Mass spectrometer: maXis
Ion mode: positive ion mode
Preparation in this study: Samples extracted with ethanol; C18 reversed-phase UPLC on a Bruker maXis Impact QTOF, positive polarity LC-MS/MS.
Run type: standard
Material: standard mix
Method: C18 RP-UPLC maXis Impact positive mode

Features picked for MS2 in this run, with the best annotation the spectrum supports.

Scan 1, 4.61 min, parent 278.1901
strong (>30%): 91.0547 [C7H7+ benzyl/tropylium] 105.0702 [C8H9+ (C12H15N lost)] 117.0698 [C9H9+ (C11H15N lost)] 155.0854 [C12H11+ (C8H13N lost)] 179.0847 [C14H11+ (C6H13N lost)] 191.0852 [C15H11+ (C5H13N lost)] 204.0924 205.1006 [C16H13+ (C4H11N lost)] 218.1090 233.1321 [C18H17+ (C2H7N lost)] 278.1900 [C20H24N+ precursor]
medium (5-30%): 115.0545 [C9H7+ (C11H17N lost)] 129.0696 [C10H9+ (C10H15N lost)] 141.0699 [C11H9+ (C9H15N lost)] 178.0774 192.0909 193.1003 [C15H13+ (C5H11N lost)] 203.0851 206.1039 217.1008 219.1124 234.1358
What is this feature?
C20H23N, seen as [M+H]+. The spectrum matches Amitriptyline, c12ccccc1C(=CCCN(C)C)c1ccccc1CC2 (MSI level 2).

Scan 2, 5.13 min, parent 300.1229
strong (>30%): 268.0963 [C16H14NO3+ (CH4O lost)]
medium (5-30%): 184.1120 [C13H14N+ (C4H4O4 lost)] 212.1065 [C14H14NO+ (C3H4O3 lost)] 269.0982 286.1076 [C16H16NO4+ (CH2 lost)]
What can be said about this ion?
Likely formula C17H17NO4 ([M+H]+, ion C17H18NO4+).
Candidates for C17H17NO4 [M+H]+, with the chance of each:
20% COC(=O)c1cc2cc3c4c(c2oc1=O)CCCN4CCC3 (in silico)
80% something else

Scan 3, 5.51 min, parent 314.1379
strong (>30%): 268.0962 [C16H14NO3+ (C2H6O lost)]
medium (5-30%): 105.0341 [C7H5O+] 149.0594 [C9H9O2+ (C9H11NO2 lost)] 212.1058 [C14H14NO+ (C4H6O3 lost)] 269.0995 286.1079 [C16H16NO4+ (C2H4 lost)]
weak (<5%): 184.1112
What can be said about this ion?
Best structure, with high confidence: Coumarin 314, CCOC(=O)c1cc2cc3c4c(c2oc1=O)CCCN4CCC3 (C18H19NO4, [M+H]+). Class: Coumarins and derivatives.
Candidates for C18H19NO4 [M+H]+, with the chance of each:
94% Coumarin 314, CCOC(=O)c1cc2cc3c4c(c2oc1=O)CCCN4CCC3
6% something else
